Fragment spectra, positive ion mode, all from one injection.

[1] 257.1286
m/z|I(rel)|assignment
55.054|166|C4H7+
72.081|1000|C4H10N+
81.070|97|C6H9+
88.039|125|C3H6NO2+
95.086|52|C7H11+
98.059|45|C5H8NO+
123.117|58|
148.951|44|
167.117|61|
186.079|97|
208.837|49|
211.109|47|
257.130|73|C15H17N2O2+ precursor
Result: Best ion formula, uncertain: C15H17N2O2+. Estimated probability 0.87. Elutes at 4.4 min.

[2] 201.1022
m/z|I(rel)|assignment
130.065|117|C9H8N+ (C3H5NO lost)
132.081|781|C9H10N+ (C3H3NO lost)
142.065|88|C10H8N+ (C2H5NO lost)
158.084|46|
159.092|1000|C10H11N2+ (C2H2O lost)
160.076|81|C10H10NO+ (C2H3N lost)
Result: The ion is C12H13N2O+. Estimated probability 0.99. Elutes at 4.5 min.

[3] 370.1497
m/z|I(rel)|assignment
84.044|196|C4H6NO+
110.060|45|C6H8NO+
127.075|88|C7H11O2+
128.070|48|C6H10NO2+
156.066|467|C7H10NO3+
169.086|68|C9H13O3+
174.076|114|C7H12NO4+
207.102|42|C12H15O3+
223.097|1000|C12H15O4+
260.128|52|C15H18NO3+
324.145|71|C16H22NO6+ (CH2O2 lost)
370.150|76|C17H24NO8+ precursor
Result: Likely formula C17H23NO8 ([M+H]+, ion C17H24NO8+). Class: Carboxylic acids and derivatives. Estimated probability 0.91. Elutes at 4.5 min.

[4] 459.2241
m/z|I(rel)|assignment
70.065|1000|C4H8N+
72.081|147|C4H10N+
86.097|93|C5H12N+
114.092|42|
116.071|105|C5H10NO2+
187.072|82|
197.094|239|
201.125|129|C12H15N3+•
217.135|302|
231.172|47|
Result: The ion is C23H31N4O6+. Class: Polypeptides. Estimated probability 1.00. Elutes at 4.6 min.

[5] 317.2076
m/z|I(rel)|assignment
84.044|110|C4H6NO+
86.096|67|C5H12N+
90.055|61|C3H8NO2+
98.096|61|C6H12N+
100.112|162|C6H14N+
102.055|52|C4H8NO2+
130.050|167|C5H8NO3+
144.066|122|C6H10NO3+
158.117|1000|C8H16NO2+
Result: Likely formula C15H28N2O5 ([M+H]+, ion C15H29N2O5+). Class: Carboxylic acids and derivatives. Estimated probability 0.91. Elutes at 4.4 min.

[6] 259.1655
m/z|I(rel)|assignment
70.065|48|C4H8N+
71.085|144|C5H11+
84.044|641|C4H6NO+
88.112|1000|C5H14N+
98.060|687|C5H8NO+
130.050|687|C5H8NO3+
153.139|155|C9H17N2+
154.123|265|C9H16NO+
171.150|230|C9H19N2O+ (C3H4O3 lost)
199.144|117|C10H19N2O2+ (C2H4O2 lost)
200.129|141|C10H18NO3+ (C2H5NO lost)
217.155|55|C10H21N2O3+ (C2H2O lost)
Result: Likely formula C12H22N2O4 ([M+H]+, ion C12H23N2O4+). Class: Carboxylic acids and derivatives. Estimated probability 0.99. Elutes at 4.4 min.
Structure candidates for C12H22N2O4 [M+H]+, most likely first: CCCCCNC(=O)CCC(NC(C)=O)C(=O)O (in silico): 0.09; CC(=O)NC(CCC(=O)NCCC(C)C)C(=O)O (in silico): 0.04; other: 0.87

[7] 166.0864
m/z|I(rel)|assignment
79.054|66|C6H7+ (C3H5NO2 lost)
81.045|203|
93.070|61|C7H9+ (C2H3NO2 lost)
102.022|62|
103.054|171|C8H7+ (CH5NO2 lost)
107.060|125|
116.972|50|
119.962|68|
120.081|1000|C8H10N+ (CH2O2 lost)
125.071|62|
151.062|76|
166.085|55|C9H12NO2+ precursor
Result: Likely formula C9H11NO2 ([M+H]+, ion C9H12NO2+). Estimated probability 0.92. Elutes at 5.3 min.
Structure candidates for C9H11NO2 [M+H]+, most likely first: Phenylalanine, NC(Cc1ccccc1)C(=O)O: 0.18; other: 0.82

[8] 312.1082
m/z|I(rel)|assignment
84.044|236|C4H6NO+
102.055|75|C4H8NO2+
108.044|93|C6H6NO+
109.065|60|C7H9O+
113.060|105|C6H9O2+
136.039|147|C7H6NO2+
154.050|49|C7H8NO3+
167.070|49|C9H11O3+
182.045|144|C8H8NO4+
182.081|59|C9H12NO3+
183.065|1000|C9H11O4+
220.097|58|C12H14NO3+ (C2H4O4 lost)
266.103|40|C13H16NO5+ (CH2O2 lost)
312.108|92|C14H18NO7+ precursor
Result: Likely formula C14H17NO7 ([M+H]+, ion C14H18NO7+). Estimated probability 0.91. Elutes at 4.7 min.

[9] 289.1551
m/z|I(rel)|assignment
83.049|344|C5H7O+
189.102|52|C11H13N2O+
190.087|46|C11H12NO2+ (C5H9NO lost)
207.113|1000|C11H15N2O2+ (C5H6O lost)
208.097|710|C11H14NO3+ (C5H7N lost)
Result: Likely formula C16H20N2O3 ([M+H]+, ion C16H21N2O3+). Estimated probability 0.72. Elutes at 4.9 min.

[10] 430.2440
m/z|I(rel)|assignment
81.070|78|C6H9+
84.081|52|C5H10N+
99.044|41|C5H7O2+
102.091|71|C5H12NO+
115.039|98|C5H7O3+
123.117|250|C9H15+
159.065|213|C7H11O4+
176.092|44|C7H14NO4+
216.123|1000|C10H18NO4+
430.243|55|C21H36NO8+ precursor
Result: The ion is C21H36NO8+. Class: Carboxylic acids and derivatives. Estimated probability 0.99. Elutes at 4.5 min.

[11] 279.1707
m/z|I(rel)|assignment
69.070|132|C5H9+
86.096|1000|C5H12N+
120.081|129|C8H10N+
149.023|109|C8H5O3+
173.050|45|
201.047|71|
219.057|605|
Result: Likely formula C15H22N2O3 ([M+H]+, ion C15H23N2O3+). Class: Carboxylic acids and derivatives. Estimated probability 0.99. Elutes at 4.8 min.
Structure candidates for C15H22N2O3 [M+H]+, most likely first: H-Ile-Phe, CCC(C)C(N)C(=O)NC(Cc1ccccc1)C(=O)O: 0.10; H-Leu-Phe-OH, CC(C)CC(N)C(=O)NC(Cc1ccccc1)C(=O)O: 0.05; other: 0.85

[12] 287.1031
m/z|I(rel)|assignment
80.049|74|C5H6N+
91.054|114|C7H7+
95.060|117|C5H7N2+
105.045|83|C6H5N2+
106.052|78|
107.060|73|C6H7N2+
123.055|106|C6H7N2O+
124.039|47|C6H6NO2+
151.050|1000|C7H7N2O2+
195.092|297|C13H11N2+ (C2H4O4 lost)
196.100|107|C13H12N2+•
197.107|55|C13H13N2+ (C2H2O4 lost)
223.087|44|C14H11N2O+ (CH2O2 + H2O lost)
269.093|48|C15H13N2O3+ (H2O lost)
Result: The ion is C15H15N2O4+. Estimated probability 1.00. Elutes at 4.5 min.

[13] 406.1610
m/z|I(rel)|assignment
130.050|56|C5H8NO3+
144.081|84|C10H10N+
162.091|117|C10H12NO+
171.077|44|C7H11N2O3+
173.056|125|C6H9N2O4+
189.087|51|C7H13N2O4+
199.071|44|C8H11N2O4+
217.082|1000|C8H13N2O5+
348.155|147|C17H22N3O5+ (C2H2O2 lost)
360.155|41|C18H22N3O5+ (CH2O2 lost)
378.166|178|C18H24N3O6+ (CO lost)
Result: The ion is C19H24N3O7+. Class: Carboxylic acids and derivatives. Estimated probability 0.99. Elutes at 4.7 min.

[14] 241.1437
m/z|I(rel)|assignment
55.054|1000|C4H7+
69.033|344|C4H5O+
69.070|207|C5H9+
81.070|270|C6H9+
83.013|329|C4H3O2+
83.049|206|C5H7O+
93.070|307|C7H9+
111.044|296|C6H7O2+
121.101|260|C9H13+
125.023|465|C6H5O3+
141.055|474|C7H9O3+
153.055|466|C8H9O3+ (C5H12O lost)
167.107|243|C10H15O2+ (C3H6O2 lost)
223.133|472|C13H19O3+ (H2O lost)
Result: Likely formula C13H20O4 ([M+H]+, ion C13H21O4+). Estimated probability 1.00. Elutes at 5.4 min.
Structure candidates for C13H20O4 [M+H]+, most likely first: Violapyrone L, Cc1c(O)cc(CCCC(O)C(C)C)oc1=O: 0.11; Violapyrone F, Cc1c(O)cc(CCCCC(C)(C)O)oc1=O: 0.04; other: 0.85

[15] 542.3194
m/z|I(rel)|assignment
72.081|279|C4H10N+
86.097|131|C5H12N+
171.113|392|C8H15N2O2+
199.108|454|C9H15N2O3+
206.984|54|
233.150|230|C10H21N2O4+
312.192|138|C15H26N3O4+
323.833|66|
330.203|1000|C15H28N3O5+
Result: Likely formula C25H43N5O8 ([M+H]+, ion C25H44N5O8+). Class: Carboxylic acids and derivatives. Estimated probability 0.98. Elutes at 4.9 min.

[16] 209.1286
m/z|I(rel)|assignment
55.054|55|C4H7+
69.070|45|C5H9+
70.065|101|C4H8N+
122.084|54|
123.023|56|
125.023|45|
135.023|62|
135.092|118|C8H11N2+ (C3H6O2 lost)
137.107|713|C8H13N2+ (C3H4O2 lost)
149.107|46|C9H13N2+ (C2H4O2 lost)
150.115|58|
163.123|1000|C10H15N2+ (CH2O2 lost)
191.118|142|C11H15N2O+ (H2O lost)
209.129|177|C11H17N2O2+ precursor
Result: The ion is C11H17N2O2+. Estimated probability 1.00. Elutes at 4.6 min.

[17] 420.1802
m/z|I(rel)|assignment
84.045|239|C4H6NO+
86.060|208|C4H8NO+
86.097|1000|C5H12N+
102.056|90|C4H8NO2+
104.053|477|C4H10NS+
130.050|186|C5H8NO3+
132.103|564|C6H14NO2+
142.051|153|
152.108|114|
159.060|93|
198.114|840|
244.120|504|C14H16N2O2+•
261.146|331|C14H19N3O2+•
271.078|224|C16H15O2S+
Result: Likely formula C17H29N3O7S ([M+H]+, ion C17H30N3O7S+). Class: Carboxylic acids and derivatives. Estimated probability 0.94. Elutes at 4.6 min.

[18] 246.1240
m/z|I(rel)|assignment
70.065|187|C4H8N+
71.068|66|
86.096|72|C5H12N+
120.081|142|C8H10N+
121.084|96|
201.102|1000|C12H13N2O+ (CH3NO lost)
229.098|195|C13H13N2O2+ (NH3 lost)
Result: Likely formula C13H15N3O2 ([M+H]+, ion C13H16N3O2+). Estimated probability 0.86. Elutes at 4.9 min.

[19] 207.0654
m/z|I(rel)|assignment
55.018|135|C3H3O+
67.054|96|C5H7+
79.054|535|C6H7+
81.070|67|
91.054|177|C7H7+
93.070|76|C7H9+
94.029|84|
95.049|92|C6H7O+
98.961|75|
103.054|250|C8H7+
105.070|940|C8H9+
115.964|407|
133.065|146|C9H9O+ (C2H2O3 lost)
207.066|1000|C11H11O4+ precursor
Result: The ion is C11H11O4+. Estimated probability 1.00. Elutes at 5.2 min.

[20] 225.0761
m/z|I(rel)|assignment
68.997|86|C3HO2+
71.012|128|C3H3O2+
71.049|175|C4H7O+
84.044|110|
85.028|77|C4H5O2+
86.060|85|
113.023|263|C5H5O3+
113.060|595|C6H9O2+
137.023|77|C7H5O3+ (C4H8O2 lost)
155.034|282|C7H7O4+ (C4H6O lost)
155.070|563|C8H11O3+ (C3H2O2 lost)
181.050|71|C9H9O4+ (C2H4O lost)
199.060|1000|C9H11O5+ (C2H2 lost)
225.075|140|C11H13O5+ precursor
Result: The ion is C11H13O5+. Estimated probability 0.99. Elutes at 4.8 min.

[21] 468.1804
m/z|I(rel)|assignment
84.044|86|C4H6NO+
102.055|54|C4H8NO2+
104.053|268|C4H10NS+
120.081|446|C8H10N+
122.059|49|C7H8NO+
130.050|100|C5H8NO3+
133.032|460|C5H9O2S+
150.058|1000|C5H12NO2S+
162.091|108|C10H12NO+
168.066|115|C8H10NO3+
216.069|211|C9H14NO3S+
261.092|49|
262.075|71|C10H16NO5S+
279.102|514|C18H15O3+
Result: Likely formula C21H29N3O7S ([M+H]+, ion C21H30N3O7S+). Estimated probability 0.99. Elutes at 5.0 min.
Structure candidates for C21H29N3O7S [M+H]+, most likely first: CSCCC(NC(=O)CCC(NC(=O)C(Cc1ccccc1)NC(C)=O)C(=O)O)C(=O)O (in silico): 0.22; other: 0.78

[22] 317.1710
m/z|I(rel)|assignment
69.070|61|C5H9+
84.044|363|C4H6NO+
86.096|80|C5H12N+
90.055|197|C3H8NO2+
98.096|106|C6H12N+
100.112|483|C6H14N+
130.050|575|C5H8NO3+
144.066|376|C6H10NO3+
146.118|50|C7H16NO2+
158.118|1000|C8H16NO2+
184.133|42|C10H18NO2+
212.129|78|C11H18NO3+
Result: Likely formula C14H24N2O6 ([M+H]+, ion C14H25N2O6+). Class: Carboxylic acids and derivatives. Estimated probability 0.97. Elutes at 4.4 min.
Structure candidates for C14H24N2O6 [M+H]+, most likely first: CCCCCC(NC(=O)CCC(NC(C)=O)C(=O)O)C(=O)O (in silico): 0.10; other: 0.90

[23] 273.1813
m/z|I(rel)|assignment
69.070|55|C5H9+
72.081|1000|C4H10N+
86.096|698|C5H12N+
114.091|395|C6H12NO+
128.107|73|C7H14NO+
132.102|164|C6H14NO2+
156.011|74|
174.022|163|
209.075|47|
227.086|112|
Result: Likely formula C13H24N2O4 ([M+H]+, ion C13H25N2O4+). Estimated probability 0.95. Elutes at 4.5 min.

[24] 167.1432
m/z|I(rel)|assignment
55.054|290|C4H7+
56.965|136|
57.070|102|C4H9+
67.054|310|C5H7+
69.070|166|C5H9+ (C6H10O lost)
79.054|119|C6H7+ (C5H12O lost)
81.045|234|
81.070|96|C6H9+ (C5H10O lost)
83.049|83|C5H7O+ (C6H12 lost)
84.960|672|
93.070|146|C7H9+ (C4H10O lost)
95.085|1000|C7H11+ (C4H8O lost)
102.970|133|
122.071|68|
Result: The ion is C11H19O+. Estimated probability 0.99. Elutes at 4.9 min.
Structure candidates for C11H18O [M+H]+, most likely first: undec-1-yn-5-one, C#CCCC(=O)CCCCCC: 0.30; other: 0.70

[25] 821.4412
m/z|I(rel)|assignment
127.086|177|C6H11N2O+
169.134|1000|C9H17N2O+
197.130|85|
215.140|967|C10H19N2O3+
272.161|296|
338.135|390|
367.236|118|
385.247|306|C19H29N8O+
409.210|423|C20H25N8O2+
437.205|840|C21H25N8O3+
550.287|435|
581.370|154|
607.311|235|C32H47O11+
618.590|82|
Result: Likely formula C38H60N8O12 ([M+H]+, ion C38H61N8O12+). Estimated probability 0.90. Elutes at 5.0 min.
Structure candidates for C38H60N8O12 [M+H]+, most likely first: CC(C)CC(NC(=O)C(NC(=O)C1CCCN1C(=O)C(CCC(=O)O)NC(=O)C1CCC(=O)N1)C(C)C)C(=O)NCC(=O)N1CCCC1C(=O)NC(C(=O)O)C(C)C (in silico): 0.20; other: 0.80

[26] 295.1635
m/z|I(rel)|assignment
140.068|76|C5H11NNaO2+
154.084|139|C6H13NNaO2+
182.079|1000|C7H13NNaO3+
196.095|232|C8H15NNaO3+ (C5H9NO lost)
295.164|335|C13H24N2NaO4+ precursor
Result: Likely formula C13H24N2O4 ([M+Na]+, ion C13H24N2NaO4+). Class: Carboxylic acids and derivatives. Estimated probability 0.96. Elutes at 4.5 min.

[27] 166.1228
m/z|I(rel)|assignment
55.054|873|C4H7+
56.049|217|C3H6N+
57.033|353|C3H5O+
67.054|184|C5H7+ (C5H9NO lost)
69.033|747|C4H5O+ (C6H11N lost)
79.054|172|C6H7+ (C4H9NO lost)
80.049|331|C5H6N+ (C5H10O lost)
82.065|686|C5H8N+ (C5H8O lost)
94.065|246|C6H8N+ (C4H8O lost)
108.081|206|C7H10N+ (C3H6O lost)
110.096|583|C7H12N+ (C3H4O lost)
120.081|263|C8H10N+ (C2H6O lost)
134.096|1000|C9H12N+ (CH4O lost)
166.123|745|C10H16NO+ precursor
Result: The ion is C10H16NO+. Estimated probability 0.97. Elutes at 4.4 min.

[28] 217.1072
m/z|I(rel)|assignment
55.054|771|C4H7+
67.054|97|C5H7+
83.049|1000|C5H7O+
87.044|161|C4H7O2+
89.023|102|C3H5O3+
91.054|90|C7H7+
101.060|260|C5H9O2+
111.044|483|C6H7O2+
113.060|159|C6H9O2+
127.075|117|C7H11O2+ (C3H6O3 lost)
129.054|146|C6H9O3+ (C4H8O2 lost)
155.070|815|C8H11O3+ (C2H6O2 lost)
173.081|152|C8H13O4+ (C2H4O lost)
217.105|218|C10H17O5+ precursor
Result: Likely formula C10H16O5 ([M+H]+, ion C10H17O5+). Estimated probability 0.88. Elutes at 4.5 min.
Structure candidates, most likely first: Lactone G (AA-DEG), O=C1CCCCC(=O)OCCOCCO1 as [M+H]+: 0.30; bis(2-hydroxyethyl) hexanedioate, O=C(CCCCC(=O)OCCO)OCCO as [M+H-H2O]+: 0.14; other: 0.56

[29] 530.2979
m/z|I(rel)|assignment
86.096|118|C5H12N+
108.924|53|
120.080|67|C8H10N+
127.086|256|C6H11N2O+
142.138|59|
155.081|141|C7H11N2O2+
177.826|55|
229.155|1000|C11H21N2O3+
243.135|57|
Result: The ion is C27H40N5O6+. Class: Polypeptides. Estimated probability 1.00. Elutes at 5.0 min.

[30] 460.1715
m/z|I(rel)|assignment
70.065|90|C4H8N+
84.044|104|C4H6NO+
89.059|90|C4H9O2+
114.055|119|C5H8NO2+
142.050|64|C6H8NO3+
148.060|80|C5H10NO4+
160.061|144|C6H10NO4+
170.096|749|C12H12N+
198.091|1000|C13H12NO+
217.082|58|C8H13N2O5+
226.086|140|C14H12NO2+
239.118|189|C15H15N2O+
251.118|315|C16H15N2O+
285.124|303|C16H17N2O3+
Result: Best formula C22H25N3O8 as [M+H]+; not identified further. Elutes at 4.7 min.

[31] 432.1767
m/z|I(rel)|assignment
74.060|79|C3H8NO+
86.060|120|C4H8NO+
91.054|51|C7H7+
120.066|92|C4H10NO3+
132.066|217|C5H10NO3+
168.081|56|C12H10N+
170.097|889|C12H12N+
198.091|1000|C13H12NO+
223.123|73|C15H15N2+
226.087|79|C14H12NO2+
251.118|401|C16H15N2O+
273.124|67|C15H17N2O3+
285.124|545|C16H17N2O3+
313.118|54|C17H17N2O4+
Result: Formula C21H25N3O7 ([M+H]+), rings plus double bonds: 11. No structure assigned. Elutes at 4.7 min.

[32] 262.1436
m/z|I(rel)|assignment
130.065|53|C9H8N+
132.080|86|C9H10N+
144.081|361|C10H10N+
146.060|259|C9H8NO+
159.068|74|
160.076|78|C10H10NO+
172.076|1000|C11H10NO+ (C4H10O2 lost)
173.083|59|
174.091|125|C11H12NO+ (C4H8O2 lost)
190.086|500|C11H12NO2+ (C4H8O lost)
204.138|81|C13H18NO+ (C2H2O2 lost)
216.102|91|C13H14NO2+ (C2H6O lost)
216.139|71|C14H18NO+ (CH2O2 lost)
244.134|167|C15H18NO2+ (H2O lost)
Result: Likely formula C15H19NO3 ([M+H]+, ion C15H20NO3+). Estimated probability 0.93. Elutes at 5.2 min.

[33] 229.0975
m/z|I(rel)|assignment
70.065|427|C4H8N+
115.054|66|C9H7+
130.065|117|C9H8N+ (C4H5NO2 lost)
132.081|262|C9H10N+ (C4H3NO2 lost)
142.065|65|C10H8N+ (C3H5NO2 lost)
142.982|67|
154.982|144|
159.092|1000|C10H11N2+ (C3H2O2 lost)
160.076|52|C10H10NO+ (C3H3NO lost)
169.076|366|C11H9N2+ (C2H4O2 lost)
170.060|458|C11H8NO+ (C2H5NO lost)
183.092|208|C12H11N2+ (CH2O2 lost)
187.087|282|C11H11N2O+ (C2H2O lost)
201.102|119|C12H13N2O+ (CO lost)
Result: The ion is C13H13N2O2+. Estimated probability 1.00. Elutes at 4.5 min.

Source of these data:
Organism or sample type: Amycolatopsis japonicum
Instrument: Orbitrap ID-X
Preparation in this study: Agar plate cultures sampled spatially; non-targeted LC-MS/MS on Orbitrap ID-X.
This injection: setting: agar plate
Project: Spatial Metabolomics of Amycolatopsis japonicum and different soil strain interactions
